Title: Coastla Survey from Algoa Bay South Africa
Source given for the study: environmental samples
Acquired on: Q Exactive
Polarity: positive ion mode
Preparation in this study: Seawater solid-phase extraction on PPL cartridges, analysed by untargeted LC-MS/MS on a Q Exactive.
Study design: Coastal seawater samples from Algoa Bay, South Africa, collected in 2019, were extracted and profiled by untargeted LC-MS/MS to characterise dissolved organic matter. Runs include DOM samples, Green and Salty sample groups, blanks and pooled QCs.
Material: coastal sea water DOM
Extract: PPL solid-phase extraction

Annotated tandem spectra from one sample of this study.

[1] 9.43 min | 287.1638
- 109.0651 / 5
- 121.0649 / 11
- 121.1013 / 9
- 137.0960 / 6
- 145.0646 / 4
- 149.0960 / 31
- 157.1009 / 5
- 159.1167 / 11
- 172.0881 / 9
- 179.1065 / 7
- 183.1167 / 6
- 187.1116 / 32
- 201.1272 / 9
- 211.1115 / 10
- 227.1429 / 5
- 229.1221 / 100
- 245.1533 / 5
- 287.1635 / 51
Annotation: Ion formula C18H23O3+; adduct and structure open. (p = 1.00).
Assigned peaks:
  109.0651: C7H9O+
  121.0649: C8H9O+
  121.1013: C9H13+
  137.0960: C9H13O+
  145.0646: C10H9O+
  149.0960: C10H13O+
  157.1009: C12H13+
  159.1167: C12H15+
  179.1065: C11H15O2+
  183.1167: C14H15+
  187.1116: C13H15O+
  201.1272: C14H17O+ loss of C4H6O2
  211.1115: C15H15O+ loss of C3H8O2
  227.1429: C16H19O+ loss of C2H4O2
  229.1221: C15H17O2+ loss of C3H6O
  245.1533: C16H21O2+ loss of C2H2O
  287.1635: precursor

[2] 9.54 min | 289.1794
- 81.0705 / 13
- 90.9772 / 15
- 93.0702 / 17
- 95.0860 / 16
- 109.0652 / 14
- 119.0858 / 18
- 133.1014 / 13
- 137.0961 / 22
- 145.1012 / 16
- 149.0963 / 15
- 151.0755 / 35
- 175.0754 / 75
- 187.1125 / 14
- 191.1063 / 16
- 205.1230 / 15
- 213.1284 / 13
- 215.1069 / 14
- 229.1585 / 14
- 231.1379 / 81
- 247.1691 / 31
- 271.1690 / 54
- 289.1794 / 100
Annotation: Ion formula C18H25O3+; adduct and structure open. Likely class: Prenol lipids. May be an in-source fragment. (p = 1.00).
Assigned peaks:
  81.0705: C6H9+
  93.0702: C7H9+
  95.0860: C7H11+
  109.0652: C7H9O+
  119.0858: C9H11+
  133.1014: C10H13+
  137.0961: C9H13O+
  145.1012: C11H13+
  149.0963: C10H13O+
  151.0755: C9H11O2+
  175.0754: C11H11O2+
  187.1125: C13H15O+
  191.1063: C12H15O2+ loss of C6H10O
  205.1230: C13H17O2+ loss of C5H8O
  213.1284: C15H17O+ loss of C3H8O2
  215.1069: C14H15O2+ loss of C4H10O
  229.1585: C16H21O+ loss of C2H4O2
  231.1379: C15H19O2+ loss of C3H6O
  247.1691: C16H23O2+ loss of C2H2O
  271.1690: C18H23O2+ loss of H2O
  289.1794: precursor

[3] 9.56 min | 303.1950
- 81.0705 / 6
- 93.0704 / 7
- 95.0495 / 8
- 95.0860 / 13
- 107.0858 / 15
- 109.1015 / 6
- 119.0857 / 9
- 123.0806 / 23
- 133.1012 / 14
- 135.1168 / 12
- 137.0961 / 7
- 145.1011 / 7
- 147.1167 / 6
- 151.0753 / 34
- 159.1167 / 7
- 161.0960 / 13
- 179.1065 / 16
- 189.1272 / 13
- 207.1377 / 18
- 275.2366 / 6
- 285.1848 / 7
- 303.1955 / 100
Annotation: Ion formula C19H27O3+; adduct and structure open. (p = 1.00).
Assigned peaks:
  81.0705: C6H9+
  93.0704: C7H9+
  95.0495: C6H7O+
  95.0860: C7H11+
  107.0858: C8H11+
  109.1015: C8H13+
  119.0857: C9H11+
  123.0806: C8H11O+
  133.1012: C10H13+
  135.1168: C10H15+
  137.0961: C9H13O+
  145.1011: C11H13+
  147.1167: C11H15+
  151.0753: C9H11O2+
  159.1167: C12H15+
  161.0960: C11H13O+
  179.1065: C11H15O2+
  189.1272: C13H17O+
  207.1377: C13H19O2+ loss of C6H8O
  285.1848: C19H25O2+ loss of H2O
  303.1955: precursor

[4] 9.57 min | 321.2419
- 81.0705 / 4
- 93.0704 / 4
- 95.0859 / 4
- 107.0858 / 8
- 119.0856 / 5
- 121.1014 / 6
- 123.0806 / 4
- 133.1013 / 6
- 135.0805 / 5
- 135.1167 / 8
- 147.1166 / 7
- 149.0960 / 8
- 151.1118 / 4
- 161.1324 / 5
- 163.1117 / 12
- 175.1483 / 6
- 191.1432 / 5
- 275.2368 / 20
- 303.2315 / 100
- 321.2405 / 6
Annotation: Likely formula C20H32O3 ([M+H]+, ion C20H33O3+). (p = 0.90).
Structure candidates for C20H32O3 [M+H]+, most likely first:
  0.52 12,15-Epoxy-13,14-dimethyloctadeca-12,14,16-trienoic acid, CC=Cc1oc(CCCCCCCCCCC(=O)O)c(C)c1C
  0.06 6-Oxocativic acid, CC1=CC(=O)C2C(C)(C)CCCC2(C)C1CCC(C)CC(=O)O
  0.42 not listed
Assigned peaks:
  81.0705: C6H9+
  93.0704: C7H9+
  95.0859: C7H11+
  107.0858: C8H11+
  119.0856: C9H11+
  121.1014: C9H13+
  123.0806: C8H11O+
  133.1013: C10H13+
  135.0805: C9H11O+
  135.1167: C10H15+
  147.1166: C11H15+
  149.0960: C10H13O+
  151.1118: C10H15O+
  161.1324: C12H17+
  163.1117: C11H15O+
  175.1483: C13H19+
  191.1432: C13H19O+
  275.2368: C19H31O+ loss of CH2O2
  303.2315: C20H31O2+ loss of H2O
  321.2405: precursor

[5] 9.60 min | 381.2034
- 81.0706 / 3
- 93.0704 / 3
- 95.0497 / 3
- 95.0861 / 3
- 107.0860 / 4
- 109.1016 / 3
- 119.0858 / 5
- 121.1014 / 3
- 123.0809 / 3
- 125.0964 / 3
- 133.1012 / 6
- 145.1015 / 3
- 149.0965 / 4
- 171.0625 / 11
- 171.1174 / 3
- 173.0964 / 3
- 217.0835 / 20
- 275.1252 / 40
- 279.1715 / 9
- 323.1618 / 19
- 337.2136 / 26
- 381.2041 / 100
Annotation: Likely formula C22H30O4 ([M+Na]+, ion C22H30NaO4+). (p = 0.96).
Assigned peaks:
  81.0706: C6H9+
  93.0704: C7H9+
  95.0497: C6H7O+
  95.0861: C7H11+
  107.0860: C8H11+
  109.1016: C8H13+
  119.0858: C9H11+
  121.1014: C9H13+
  123.0809: C8H11O+
  125.0964: C8H13O+
  133.1012: C10H13+
  145.1015: C11H13+
  149.0965: C10H13O+
  171.0625: C6H12NaO4+
  171.1174: C13H15+
  173.0964: C12H13O+
  217.0835: C11H14NaO3+
  275.1252: C14H20NaO4+
  279.1715: C18H24NaO+
  323.1618: C19H24NaO3+ loss of C3H6O
  337.2136: C21H30NaO2+ loss of CO2
  381.2041: precursor

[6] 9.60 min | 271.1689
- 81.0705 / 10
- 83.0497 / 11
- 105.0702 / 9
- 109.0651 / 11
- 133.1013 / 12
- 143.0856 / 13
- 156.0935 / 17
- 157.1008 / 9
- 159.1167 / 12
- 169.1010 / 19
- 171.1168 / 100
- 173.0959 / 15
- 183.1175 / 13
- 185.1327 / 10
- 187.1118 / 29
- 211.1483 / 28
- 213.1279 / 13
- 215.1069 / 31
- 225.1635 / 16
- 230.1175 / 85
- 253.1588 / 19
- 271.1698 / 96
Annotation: Ion formula C18H23O2+; adduct and structure open. (p = 1.00).
Assigned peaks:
  81.0705: C6H9+
  83.0497: C5H7O+
  105.0702: C8H9+
  109.0651: C7H9O+
  133.1013: C10H13+
  143.0856: C11H11+
  156.0935: C12H12+•
  157.1008: C12H13+
  159.1167: C12H15+
  169.1010: C13H13+
  171.1168: C13H15+
  173.0959: C12H13O+ loss of C6H10O
  183.1175: C14H15+ loss of C4H8O2
  185.1327: C14H17+ loss of C4H6O2
  187.1118: C13H15O+ loss of C5H8O
  211.1483: C16H19+ loss of C2H4O2
  213.1279: C15H17O+ loss of C3H6O
  215.1069: C14H15O2+ loss of C4H8
  225.1635: C17H21+ loss of CH2O2
  253.1588: C18H21O+ loss of H2O
  271.1698: precursor

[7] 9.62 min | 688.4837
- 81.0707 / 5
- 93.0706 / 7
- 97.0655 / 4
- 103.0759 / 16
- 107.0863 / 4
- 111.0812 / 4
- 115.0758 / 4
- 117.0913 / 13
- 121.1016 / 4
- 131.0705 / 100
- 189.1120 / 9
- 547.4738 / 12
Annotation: Likely formula C33H66O13 ([M+NH4]+, ion C33H70NO13+). (p = 0.95).
Structure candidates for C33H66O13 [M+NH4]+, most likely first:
  0.12 CC(O)COC(C)COC(C)COC(C)COC(C)COC(C)COC(C)COC(C)COC(C)COC(C)COC(C)C(=O)O (in silico)
  0.06 CC(O)COC(C)COC(C)COC(C)COC(C)COC(C)COC(C)COC(C)COC(C)COC(C)COCCC(=O)O
  0.82 not listed
Assigned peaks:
  81.0707: C6H9+
  93.0706: C7H9+
  97.0655: C6H9O+
  103.0759: C5H11O2+
  107.0863: C8H11+
  111.0812: C7H11O+
  115.0758: C6H11O2+
  117.0913: C6H13O2+
  121.1016: C9H13+
  131.0705: C6H11O3+
  189.1120: C9H17O4+

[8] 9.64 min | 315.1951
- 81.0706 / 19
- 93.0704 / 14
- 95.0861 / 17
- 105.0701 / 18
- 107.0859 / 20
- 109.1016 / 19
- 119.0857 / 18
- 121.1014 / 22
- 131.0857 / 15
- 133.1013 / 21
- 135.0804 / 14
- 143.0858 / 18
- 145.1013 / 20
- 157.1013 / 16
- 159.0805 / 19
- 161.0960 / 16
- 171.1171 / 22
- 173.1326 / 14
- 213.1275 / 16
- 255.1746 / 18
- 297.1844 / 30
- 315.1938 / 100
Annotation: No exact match. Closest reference: 7-hydroxy-1,4a-dimethyl-9-oxo-7-propan-2-yl-2,3,4,4b,5,6,10,10a-octahydrophenanthrene-1-carboxylic acid, CC(C)C1(O)C=C2C(=O)CC3C(C)(C(=O)O)CCCC3(C)C2CC1 ([M+H-H2O]+ 317.2111), shifted by -2.0157 (-H2). Ion formula C20H27O3+. The formula is firmer than the structure.
Assigned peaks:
  81.0706: C6H9+
  93.0704: C7H9+
  95.0861: C7H11+
  105.0701: C8H9+
  107.0859: C8H11+
  109.1016: C8H13+
  119.0857: C9H11+
  121.1014: C9H13+
  131.0857: C10H11+
  133.1013: C10H13+
  143.0858: C11H11+
  145.1013: C11H13+
  157.1013: C12H13+
  159.0805: C11H11O+
  161.0960: C11H13O+
  171.1171: C13H15+
  173.1326: C13H17+
  213.1275: C15H17O+
  297.1844: C20H25O2+ loss of H2O
  315.1938: precursor

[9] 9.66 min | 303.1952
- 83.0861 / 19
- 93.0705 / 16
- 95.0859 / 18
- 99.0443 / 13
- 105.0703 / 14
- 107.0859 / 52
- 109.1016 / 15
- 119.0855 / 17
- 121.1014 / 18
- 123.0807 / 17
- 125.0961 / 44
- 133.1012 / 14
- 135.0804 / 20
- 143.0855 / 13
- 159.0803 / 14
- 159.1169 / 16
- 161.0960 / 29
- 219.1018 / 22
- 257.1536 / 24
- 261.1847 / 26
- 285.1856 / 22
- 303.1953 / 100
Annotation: Ion formula C19H27O3+; adduct and structure open. (p = 1.00).
Assigned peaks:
  83.0861: C6H11+
  93.0705: C7H9+
  95.0859: C7H11+
  99.0443: C5H7O2+
  105.0703: C8H9+
  107.0859: C8H11+
  109.1016: C8H13+
  119.0855: C9H11+
  121.1014: C9H13+
  123.0807: C8H11O+
  125.0961: C8H13O+
  133.1012: C10H13+
  135.0804: C9H11O+
  143.0855: C11H11+
  159.0803: C11H11O+
  159.1169: C12H15+
  161.0960: C11H13O+
  219.1018: C13H15O3+ loss of C6H12
  257.1536: C17H21O2+ loss of C2H6O
  261.1847: C17H25O2+ loss of C2H2O
  285.1856: C19H25O2+ loss of H2O
  303.1953: precursor

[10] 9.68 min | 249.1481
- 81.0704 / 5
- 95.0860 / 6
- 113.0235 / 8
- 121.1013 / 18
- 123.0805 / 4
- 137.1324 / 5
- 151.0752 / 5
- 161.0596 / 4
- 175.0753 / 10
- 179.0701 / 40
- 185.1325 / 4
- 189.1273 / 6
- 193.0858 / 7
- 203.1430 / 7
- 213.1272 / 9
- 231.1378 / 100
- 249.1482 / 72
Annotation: Likely formula C15H20O3 ([M+H]+, ion C15H21O3+). (p = 0.77).
Assigned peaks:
  81.0704: C6H9+
  95.0860: C7H11+
  113.0235: C5H5O3+
  121.1013: C9H13+
  123.0805: C8H11O+
  137.1324: C10H17+
  151.0752: C9H11O2+ loss of C6H10O
  161.0596: C10H9O2+ loss of C5H12O
  175.0753: C11H11O2+ loss of C4H10O
  179.0701: C10H11O3+ loss of C5H10
  185.1325: C14H17+ loss of CH2O2 + H2O
  189.1273: C13H17O+ loss of C2H4O2
  193.0858: C11H13O3+ loss of C4H8
  203.1430: C14H19O+ loss of CH2O2
  213.1272: C15H17O+ loss of 2 H2O
  231.1378: C15H19O2+ loss of H2O
  249.1482: precursor

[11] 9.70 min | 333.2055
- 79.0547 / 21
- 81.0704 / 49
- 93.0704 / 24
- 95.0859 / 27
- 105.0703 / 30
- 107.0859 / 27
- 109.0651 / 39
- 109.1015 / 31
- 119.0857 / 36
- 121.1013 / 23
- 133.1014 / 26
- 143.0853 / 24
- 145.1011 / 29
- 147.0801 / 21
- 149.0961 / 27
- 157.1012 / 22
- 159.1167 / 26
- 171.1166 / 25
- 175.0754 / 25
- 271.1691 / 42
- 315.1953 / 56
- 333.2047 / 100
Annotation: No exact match. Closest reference: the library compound, CC1CCC2(CO)C(C(=O)O)=CCCC2C1(C)CCC(CO)CCO ([M+H-2H2O]+ 319.2268), shifted by +13.9793 (+O -H2). Ion formula C20H29O4+. The scaffold is a hypothesis.
Assigned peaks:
  79.0547: C6H7+
  81.0704: C6H9+
  93.0704: C7H9+
  95.0859: C7H11+
  105.0703: C8H9+
  107.0859: C8H11+
  109.0651: C7H9O+
  109.1015: C8H13+
  119.0857: C9H11+
  121.1013: C9H13+
  133.1014: C10H13+
  143.0853: C11H11+
  145.1011: C11H13+
  147.0801: C10H11O+
  149.0961: C10H13O+
  157.1012: C12H13+
  159.1167: C12H15+
  171.1166: C13H15+
  175.0754: C11H11O2+
  315.1953: C20H27O3+ loss of H2O
  333.2047: precursor

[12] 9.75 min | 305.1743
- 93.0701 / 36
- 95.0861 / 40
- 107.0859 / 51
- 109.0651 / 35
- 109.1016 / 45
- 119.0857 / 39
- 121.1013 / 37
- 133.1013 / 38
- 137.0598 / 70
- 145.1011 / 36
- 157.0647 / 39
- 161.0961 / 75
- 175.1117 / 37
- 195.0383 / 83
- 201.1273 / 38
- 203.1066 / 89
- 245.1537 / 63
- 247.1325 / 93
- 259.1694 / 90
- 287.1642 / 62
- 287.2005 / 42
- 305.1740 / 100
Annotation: Ion formula C18H25O4+; adduct and structure open. (p = 0.99).
Assigned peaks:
  93.0701: C7H9+
  95.0861: C7H11+
  107.0859: C8H11+
  109.0651: C7H9O+
  109.1016: C8H13+
  119.0857: C9H11+
  121.1013: C9H13+
  133.1013: C10H13+
  137.0598: C8H9O2+
  145.1011: C11H13+
  157.0647: C11H9O+
  161.0961: C11H13O+
  175.1117: C12H15O+
  201.1273: C14H17O+
  203.1066: C13H15O2+
  245.1537: C16H21O2+ loss of C2H4O2
  247.1325: C15H19O3+ loss of C3H6O
  259.1694: C17H23O2+ loss of CH2O2
  287.1642: C18H23O3+ loss of H2O
  305.1740: precursor

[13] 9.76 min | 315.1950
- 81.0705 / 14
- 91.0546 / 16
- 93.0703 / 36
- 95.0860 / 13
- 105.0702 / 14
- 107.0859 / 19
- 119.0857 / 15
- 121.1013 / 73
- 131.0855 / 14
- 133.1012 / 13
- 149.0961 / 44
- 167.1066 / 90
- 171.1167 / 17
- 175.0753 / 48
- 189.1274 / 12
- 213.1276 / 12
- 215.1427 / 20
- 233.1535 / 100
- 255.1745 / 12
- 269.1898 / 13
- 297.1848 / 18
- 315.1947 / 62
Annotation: Ion formula C20H27O3+; adduct and structure open. (p = 1.00).
Assigned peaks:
  81.0705: C6H9+
  91.0546: C7H7+
  93.0703: C7H9+
  95.0860: C7H11+
  105.0702: C8H9+
  107.0859: C8H11+
  119.0857: C9H11+
  121.1013: C9H13+
  131.0855: C10H11+
  133.1012: C10H13+
  149.0961: C10H13O+
  167.1066: C10H15O2+
  171.1167: C13H15+
  175.0753: C11H11O2+
  189.1274: C13H17O+
  213.1276: C15H17O+
  215.1427: C15H19O+
  233.1535: C15H21O2+ loss of C5H6O
  255.1745: C18H23O+ loss of C2H4O2
  269.1898: C19H25O+ loss of CH2O2
  297.1848: C20H25O2+ loss of H2O
  315.1947: precursor

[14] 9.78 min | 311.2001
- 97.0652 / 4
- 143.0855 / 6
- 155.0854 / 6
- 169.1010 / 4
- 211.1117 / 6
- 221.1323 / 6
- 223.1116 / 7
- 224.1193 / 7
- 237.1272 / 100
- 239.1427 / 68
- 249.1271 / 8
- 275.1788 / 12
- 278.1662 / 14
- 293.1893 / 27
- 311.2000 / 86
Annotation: Ion formula C21H27O2+; adduct and structure open. (p = 0.99).
Assigned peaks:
  97.0652: C6H9O+
  143.0855: C11H11+
  155.0854: C12H11+
  169.1010: C13H13+
  211.1117: C15H15O+
  221.1323: C17H17+ loss of C4H10O2
  223.1116: C16H15O+ loss of C5H12O
  237.1272: C17H17O+ loss of C4H10O
  239.1427: C17H19O+ loss of C4H8O
  249.1271: C18H17O+ loss of C3H10O
  278.1662: C20H22O+•
  311.2000: precursor

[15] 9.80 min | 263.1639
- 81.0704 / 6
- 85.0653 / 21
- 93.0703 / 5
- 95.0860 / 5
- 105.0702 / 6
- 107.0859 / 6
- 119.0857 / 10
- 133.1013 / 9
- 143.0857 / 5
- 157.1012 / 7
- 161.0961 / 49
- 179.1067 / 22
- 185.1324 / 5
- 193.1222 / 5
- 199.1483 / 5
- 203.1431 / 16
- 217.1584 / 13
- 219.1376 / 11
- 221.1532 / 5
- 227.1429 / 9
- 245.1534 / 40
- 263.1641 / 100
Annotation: Ion formula C16H23O3+; adduct and structure open. (p = 1.00).
Assigned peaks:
  81.0704: C6H9+
  85.0653: C5H9O+
  93.0703: C7H9+
  95.0860: C7H11+
  105.0702: C8H9+
  107.0859: C8H11+
  119.0857: C9H11+
  133.1013: C10H13+
  143.0857: C11H11+
  157.1012: C12H13+
  161.0961: C11H13O+
  179.1067: C11H15O2+ loss of C5H8O
  185.1324: C14H17+ loss of C2H6O3
  193.1222: C12H17O2+ loss of C4H6O
  199.1483: C15H19+ loss of CH2O2 + H2O
  203.1431: C14H19O+ loss of C2H4O2
  217.1584: C15H21O+ loss of CH2O2
  219.1376: C14H19O2+ loss of C2H4O
  221.1532: C14H21O2+ loss of C2H2O
  227.1429: C16H19O+ loss of 2 H2O
  245.1534: C16H21O2+ loss of H2O
  263.1641: precursor

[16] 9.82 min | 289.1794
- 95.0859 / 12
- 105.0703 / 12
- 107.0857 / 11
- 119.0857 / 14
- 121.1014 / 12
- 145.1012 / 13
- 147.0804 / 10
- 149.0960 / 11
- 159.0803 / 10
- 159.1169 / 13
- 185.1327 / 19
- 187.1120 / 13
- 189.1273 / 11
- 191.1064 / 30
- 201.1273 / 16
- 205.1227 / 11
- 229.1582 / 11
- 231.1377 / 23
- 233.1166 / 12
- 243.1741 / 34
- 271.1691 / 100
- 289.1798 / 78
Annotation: Ion formula C18H25O3+; adduct and structure open. (p = 0.99).
Structure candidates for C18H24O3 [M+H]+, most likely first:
  0.07 CC(=O)C=CC=C(C)C=CC1=C(C)C(=O)C(O)CC1(C)C
  0.03 CC(=O)CCC1(C)C(=O)CCC2(C)c3cocc3CCC12
  0.90 not listed
Assigned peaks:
  95.0859: C7H11+
  105.0703: C8H9+
  107.0857: C8H11+
  119.0857: C9H11+
  121.1014: C9H13+
  145.1012: C11H13+
  147.0804: C10H11O+
  149.0960: C10H13O+
  159.0803: C11H11O+
  159.1169: C12H15+
  185.1327: C14H17+
  187.1120: C13H15O+
  189.1273: C13H17O+
  191.1064: C12H15O2+ loss of C6H10O
  201.1273: C14H17O+ loss of C4H8O2
  205.1227: C13H17O2+ loss of C5H8O
  229.1582: C16H21O+ loss of C2H4O2
  231.1377: C15H19O2+ loss of C3H6O
  243.1741: C17H23O+ loss of CH2O2
  271.1691: C18H23O2+ loss of H2O
  289.1798: precursor

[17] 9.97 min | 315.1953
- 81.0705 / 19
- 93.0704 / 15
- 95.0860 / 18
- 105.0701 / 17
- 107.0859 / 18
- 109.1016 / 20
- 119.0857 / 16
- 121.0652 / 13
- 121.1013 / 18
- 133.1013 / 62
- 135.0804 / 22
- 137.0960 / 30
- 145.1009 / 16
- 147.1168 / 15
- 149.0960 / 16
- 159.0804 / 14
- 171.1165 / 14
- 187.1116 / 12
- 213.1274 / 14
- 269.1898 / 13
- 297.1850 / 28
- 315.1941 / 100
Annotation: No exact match. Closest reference: 7-hydroxy-10-(hydroxymethyl)-4,8,11,15-tetramethylbicyclo[11.2.0]pentadeca-4,8,14-trien-6-one, CC1=CC(=O)C(O)C(C)=CC(CO)C(C)CC2C=C(C)C2CC1 ([M+H-H2O]+ 301.2162), shifted by +13.9793 (+O -H2). That gives C20H27O3+. The formula is firmer than the structure.
Assigned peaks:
  81.0705: C6H9+
  93.0704: C7H9+
  95.0860: C7H11+
  105.0701: C8H9+
  107.0859: C8H11+
  109.1016: C8H13+
  119.0857: C9H11+
  121.0652: C8H9O+
  121.1013: C9H13+
  133.1013: C10H13+
  135.0804: C9H11O+
  137.0960: C9H13O+
  145.1009: C11H13+
  147.1168: C11H15+
  149.0960: C10H13O+
  159.0804: C11H11O+
  171.1165: C13H15+
  187.1116: C13H15O+
  213.1274: C15H17O+
  269.1898: C19H25O+ loss of CH2O2
  297.1850: C20H25O2+ loss of H2O
  315.1941: precursor

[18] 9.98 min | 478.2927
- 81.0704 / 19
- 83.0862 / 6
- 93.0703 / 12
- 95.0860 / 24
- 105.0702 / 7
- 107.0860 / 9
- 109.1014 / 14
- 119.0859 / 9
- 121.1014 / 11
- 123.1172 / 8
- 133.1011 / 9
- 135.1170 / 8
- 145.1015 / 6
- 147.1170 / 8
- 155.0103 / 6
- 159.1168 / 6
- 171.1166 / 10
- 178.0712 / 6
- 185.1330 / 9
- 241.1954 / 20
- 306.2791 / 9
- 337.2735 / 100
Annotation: [M+H]+ of LPE 18:2, C23H44NO7P (rule-based lipid annotation).
Assigned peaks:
  81.0704: C6H9+
  83.0862: C6H11+
  93.0703: C7H9+
  95.0860: C7H11+
  105.0702: C8H9+
  107.0860: C8H11+
  109.1014: C8H13+
  119.0859: C9H11+
  121.1014: C9H13+
  123.1172: C9H15+
  133.1011: C10H13+
  135.1170: C10H15+
  145.1015: C11H13+
  147.1170: C11H15+
  155.0103: C3H8O5P+
  159.1168: C12H15+
  171.1166: C13H15+
  185.1330: C14H17+
  241.1954: C18H25+
  306.2791: C20H36NO+
  337.2735: C21H37O3+

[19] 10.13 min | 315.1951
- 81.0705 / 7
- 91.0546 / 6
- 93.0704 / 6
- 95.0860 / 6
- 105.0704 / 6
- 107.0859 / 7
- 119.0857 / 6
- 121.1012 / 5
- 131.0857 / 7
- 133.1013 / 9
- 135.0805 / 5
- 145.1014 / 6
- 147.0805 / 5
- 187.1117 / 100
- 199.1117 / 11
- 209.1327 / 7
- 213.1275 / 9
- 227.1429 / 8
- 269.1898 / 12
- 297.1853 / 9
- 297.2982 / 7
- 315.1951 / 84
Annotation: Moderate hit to 1,4a-dimethyl-9-oxo-7-propan-2-yl-3,4,10,10a-tetrahydro-2H-phenanthrene-1-carboxylic acid, c1cc2c(cc1C(C)C)C(=O)CC1C(C)(C(=O)O)CCCC21C; C20H26O3 as [M+H]+. The formula is firmer than the structure.
Assigned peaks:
  81.0705: C6H9+
  107.0859: C8H11+
  131.0857: C10H11+
  133.1013: C10H13+
  147.0805: C10H11O+
  187.1117: C13H15O+
  199.1117: C14H15O+
  209.1327: C16H17+
  213.1275: C15H17O+
  227.1429: C16H19O+ loss of C4H8O2
  269.1898: C19H25O+ loss of CH2O2
  315.1951: precursor

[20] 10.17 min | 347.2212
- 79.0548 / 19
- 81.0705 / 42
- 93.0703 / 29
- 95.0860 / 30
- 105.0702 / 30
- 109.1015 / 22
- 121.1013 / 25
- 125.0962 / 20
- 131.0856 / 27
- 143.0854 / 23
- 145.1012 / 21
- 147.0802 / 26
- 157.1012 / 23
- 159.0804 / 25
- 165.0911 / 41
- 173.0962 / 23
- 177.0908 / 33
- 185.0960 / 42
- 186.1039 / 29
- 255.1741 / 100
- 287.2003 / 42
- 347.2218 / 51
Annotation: Ion formula C21H31O4+; adduct and structure open. (p = 1.00).
Assigned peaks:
  79.0548: C6H7+
  81.0705: C6H9+
  93.0703: C7H9+
  95.0860: C7H11+
  105.0702: C8H9+
  109.1015: C8H13+
  121.1013: C9H13+
  125.0962: C8H13O+
  131.0856: C10H11+
  143.0854: C11H11+
  145.1012: C11H13+
  147.0802: C10H11O+
  157.1012: C12H13+
  159.0804: C11H11O+
  165.0911: C10H13O2+
  173.0962: C12H13O+
  177.0908: C11H13O2+
  185.0960: C13H13O+
  186.1039: C13H14O+•
  255.1741: C18H23O+ loss of C3H8O3
  287.2003: C19H27O2+ loss of C2H4O2
  347.2218: precursor

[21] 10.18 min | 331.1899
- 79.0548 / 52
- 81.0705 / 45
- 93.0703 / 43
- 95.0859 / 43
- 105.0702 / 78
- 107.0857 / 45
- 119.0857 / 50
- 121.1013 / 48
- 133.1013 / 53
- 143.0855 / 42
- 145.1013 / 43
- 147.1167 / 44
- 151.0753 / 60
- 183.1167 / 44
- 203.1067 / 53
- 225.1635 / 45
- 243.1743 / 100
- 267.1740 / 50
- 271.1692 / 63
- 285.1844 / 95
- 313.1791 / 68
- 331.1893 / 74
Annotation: Level 3: related to the [M+H-H2O]+ ion of Aldosterone, CC12CCC(=O)C=C1CCC1C2C(O)CC2(C=O)C(C(=O)CO)CCC12, with -C (-12.0000 Da). Ion formula C20H27O4+. Treat the relationship as a lead only.
Assigned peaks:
  79.0548: C6H7+
  81.0705: C6H9+
  93.0703: C7H9+
  95.0859: C7H11+
  105.0702: C8H9+
  107.0857: C8H11+
  119.0857: C9H11+
  121.1013: C9H13+
  133.1013: C10H13+
  143.0855: C11H11+
  145.1013: C11H13+
  183.1167: C14H15+
  225.1635: C17H21+
  243.1743: C17H23O+ loss of C3H4O3
  267.1740: C19H23O+ loss of CH2O2 + H2O
  271.1692: C18H23O2+ loss of C2H4O2
  285.1844: C19H25O2+ loss of CH2O2
  331.1893: precursor

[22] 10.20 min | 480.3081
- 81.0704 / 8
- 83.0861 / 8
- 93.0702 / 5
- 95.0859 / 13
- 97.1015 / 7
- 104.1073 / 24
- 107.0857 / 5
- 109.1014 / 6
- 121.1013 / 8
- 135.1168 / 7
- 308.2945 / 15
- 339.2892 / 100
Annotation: Lipid: LPE 18:1 (C23H46NO7P, [M+H]+).
Assigned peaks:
  81.0704: C6H9+
  83.0861: C6H11+
  93.0702: C7H9+
  95.0859: C7H11+
  97.1015: C7H13+
  107.0857: C8H11+
  109.1014: C8H13+
  121.1013: C9H13+
  135.1168: C10H15+
  308.2945: C20H38NO+
  339.2892: C21H39O3+

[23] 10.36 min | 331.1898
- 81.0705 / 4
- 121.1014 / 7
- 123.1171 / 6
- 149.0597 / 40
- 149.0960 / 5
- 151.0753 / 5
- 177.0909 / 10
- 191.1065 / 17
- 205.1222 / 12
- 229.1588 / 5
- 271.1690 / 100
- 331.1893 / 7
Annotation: Ion formula C20H27O4+; adduct and structure open. (p = 1.00).
Assigned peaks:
  81.0705: C6H9+
  121.1014: C9H13+
  123.1171: C9H15+
  149.0597: C9H9O2+
  149.0960: C10H13O+
  151.0753: C9H11O2+
  177.0909: C11H13O2+
  191.1065: C12H15O2+
  205.1222: C13H17O2+
  229.1588: C16H21O+
  271.1690: C18H23O2+ loss of C2H4O2
  331.1893: precursor

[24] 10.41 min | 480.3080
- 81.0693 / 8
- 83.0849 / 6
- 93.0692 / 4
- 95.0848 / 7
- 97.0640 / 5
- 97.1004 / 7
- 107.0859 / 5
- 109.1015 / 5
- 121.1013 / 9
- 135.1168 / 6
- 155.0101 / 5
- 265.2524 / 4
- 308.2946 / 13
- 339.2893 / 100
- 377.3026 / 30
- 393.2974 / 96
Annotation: Lipid: LPE 18:1 (C23H46NO7P, [M+H]+).
Assigned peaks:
  81.0693: C6H9+
  83.0849: C6H11+
  93.0692: C7H9+
  95.0848: C7H11+
  97.0640: C6H9O+
  97.1004: C7H13+
  107.0859: C8H11+
  109.1015: C8H13+
  121.1013: C9H13+
  135.1168: C10H15+
  155.0101: C3H8O5P+
  265.2524: C18H33O+
  308.2946: C20H38NO+
  339.2893: C21H39O3+

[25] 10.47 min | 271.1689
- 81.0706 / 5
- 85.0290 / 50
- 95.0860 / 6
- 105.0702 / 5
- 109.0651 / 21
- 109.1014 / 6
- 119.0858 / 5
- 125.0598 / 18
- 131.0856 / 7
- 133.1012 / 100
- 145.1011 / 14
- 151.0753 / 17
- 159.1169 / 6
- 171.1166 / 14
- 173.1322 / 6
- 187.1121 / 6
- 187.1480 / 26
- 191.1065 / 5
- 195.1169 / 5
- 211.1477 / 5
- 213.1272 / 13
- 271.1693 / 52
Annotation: Ion formula C18H23O2+; adduct and structure open. (p = 1.00).
Assigned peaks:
  81.0706: C6H9+
  85.0290: C4H5O2+
  95.0860: C7H11+
  105.0702: C8H9+
  109.0651: C7H9O+
  109.1014: C8H13+
  119.0858: C9H11+
  125.0598: C7H9O2+
  131.0856: C10H11+
  133.1012: C10H13+
  145.1011: C11H13+
  151.0753: C9H11O2+
  159.1169: C12H15+
  171.1166: C13H15+
  173.1322: C13H17+ loss of C5H6O2
  187.1121: C13H15O+ loss of C5H8O
  187.1480: C14H19+ loss of C4H4O2
  191.1065: C12H15O2+ loss of C6H8
  195.1169: C15H15+ loss of C3H8O2
  211.1477: C16H19+ loss of C2H4O2
  213.1272: C15H17O+ loss of C3H6O
  271.1693: precursor
